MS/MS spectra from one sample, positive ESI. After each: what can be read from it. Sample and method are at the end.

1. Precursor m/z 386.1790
large:
351.1415 [C18H23O7+]	369.1524 [C18H25O8+]	305.1366 [C17H21O5+]
medium:
333.1309 [C18H21O6+]	291.1209 [C16H19O5+]	323.1465 [C17H23O6+]	337.1270 [C17H21O7+]	319.1159 [C17H19O6+]	273.1108 [C16H17O4+]	245.1166 [C15H17O3+]
-> Likely formula C18H24O8 ([M+NH4]+, ion C18H28NO8+). Observed at 302 s.

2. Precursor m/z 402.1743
large:
367.1367 [C18H23O8+]	335.1107 [C17H19O7+]	307.1159 [C16H19O6+]	353.1211 [C17H21O8+]	339.1420 [C17H23O7+]	349.1258 [C18H21O7+]	289.1057 [C16H17O5+]
medium:
321.1315 [C17H21O6+]	325.1263 [C16H21O7+]	385.1450
-> Likely formula C18H24O9 ([M+NH4]+, ion C18H28NO9+). Observed at 302 s.

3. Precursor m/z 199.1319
large:
107.0849 [C8H11+]	149.0953 [C10H13O+]	121.0641 [C8H9O+]	167.1057 [C10H15O2+]	139.0746 [C8H11O2+]	93.0693 [C7H9+]	121.1004 [C9H13+]	139.1110 [C9H15O+]	123.0797 [C8H11O+]	57.0335 [C3H5O+]
-> Ion formula C11H19O3+; adduct and structure open. Observed at 303 s.

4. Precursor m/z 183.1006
large:
123.0797 [C8H11O+]
medium:
183.1006 [C10H15O3+ precursor]	151.0745 [C9H11O2+]	95.0850 [C7H11+]	109.0642 [C7H9O+]	105.0693 [C8H9+]
small:
113.9630	165.0901 [C10H13O2+]	133.0640 [C9H9O+]	81.0694 [C6H9+]
-> Ion formula C10H15O3+; adduct and structure open. Observed at 303 s.

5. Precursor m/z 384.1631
large:
349.1256 [C18H21O7+]	367.1359 [C18H23O8+]	349.1632	321.1311 [C17H21O6+]
medium:
367.1743	289.1050 [C16H17O5+]	331.1522	303.1574	335.1108 [C17H19O7+]	303.1208 [C17H19O5+]
-> Ion formula C18H26NO8+; adduct and structure open. Observed at 303 s.

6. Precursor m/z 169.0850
large:
123.0797 [C8H11O+]	169.0852 [C9H13O3+ precursor]	109.0642 [C7H9O+]
medium:
81.0695 [C6H9+]	151.0746 [C9H11O2+]	95.0850 [C7H11+]	109.1006	105.0694 [C8H9+]	113.0590 [C6H9O2+]	67.0540 [C5H7+]
-> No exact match. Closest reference: Hydroxyphenyllactic acid, O=C(O)C(O)Cc1ccc(O)cc1 ([M+H]+ 183.0652), shifted by -13.9793 (+H2 -O). (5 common, 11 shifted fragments) So [M+H]+ of C9H12O3. The formula is firmer than the structure. Observed at 303 s.

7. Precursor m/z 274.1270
large:
225.0746 [C11H13O5+]	193.0487 [C10H9O4+]
medium:
257.1006 [C12H17O6+]	239.1265	207.0642 [C11H11O4+]	121.0641 [C8H9O+]	243.0852 [C11H15O6+]	165.0538 [C9H9O3+]	179.0694 [C10H11O3+]	221.1162
-> Ion formula C12H20NO6+; adduct and structure open. Observed at 304 s.

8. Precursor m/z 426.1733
large:
391.1357 [C20H23O8+]	391.1750	409.1414	363.1422 [C19H23O7+]
medium:
331.1159 [C18H19O6+]	345.1311 [C19H21O6+]	377.1172	373.1660	285.1106 [C17H17O4+]	359.1090
-> Likely formula C20H24O9 ([M+NH4]+, ion C20H28NO9+). Observed at 304 s.

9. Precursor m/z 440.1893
large:
405.1523 [C21H25O8+]	423.1628 [C21H27O9+]
medium:
359.1468 [C20H23O6+]	387.1391	345.1319 [C19H21O6+]	377.1580 [C20H25O7+]	391.1371 [C20H23O8+]	327.1210 [C19H19O5+]	373.1266 [C20H21O7+]	363.1445
-> Likely formula C21H26O9 ([M+NH4]+, ion C21H30NO9+). Observed at 304 s.

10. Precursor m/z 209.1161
large:
209.1152 [C12H17O3+ precursor]	191.1056 [C12H15O2+]	163.1108 [C11H15O+]	149.0954 [C10H13O+]	145.1004 [C11H13+]
medium:
149.0590 [C9H9O2+]	173.0952 [C12H13O+]	121.0641 [C8H9O+]	91.0537 [C7H7+]	135.0434 [C8H7O2+]
-> Ion formula C12H17O3+; adduct and structure open. Observed at 304 s.

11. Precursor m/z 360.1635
large:
325.1269 [C16H21O7+]	187.1431	265.1055 [C14H17O5+]	311.1110 [C15H19O7+]	293.1009 [C15H17O6+]	343.1362 [C16H23O8+]
medium:
283.1169 [C14H19O6+]	279.1219 [C15H19O5+]	247.0956 [C14H15O4+]	307.1163 [C16H19O6+]
-> Ion formula C16H26NO8+; adduct and structure open. Observed at 305 s.

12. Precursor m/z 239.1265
large:
193.1213 [C12H17O2+]	179.1056 [C11H15O2+]	121.1005 [C9H13+]	221.1159 [C13H17O3+]	175.1108 [C12H15O+]	203.1055 [C13H15O2+]	111.0434 [C6H7O2+]	137.0590 [C8H9O2+]
medium:
239.1263 [C13H19O4+ precursor]	161.0952 [C11H13O+]
-> Ion formula C13H19O4+; adduct and structure open. Observed at 305 s.

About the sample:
Listed for the study as a whole: environmental samples, Synechococcus
MS platform: Q Exactive Plus
Preparation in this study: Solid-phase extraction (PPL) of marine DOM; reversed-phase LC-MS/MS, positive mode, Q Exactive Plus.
This injection: material: marine dissolved organic matter; method: positive mode MS2, Q Exactive Plus
Title: DOM Inter-Laboratory-LCMS-2021-Lab030
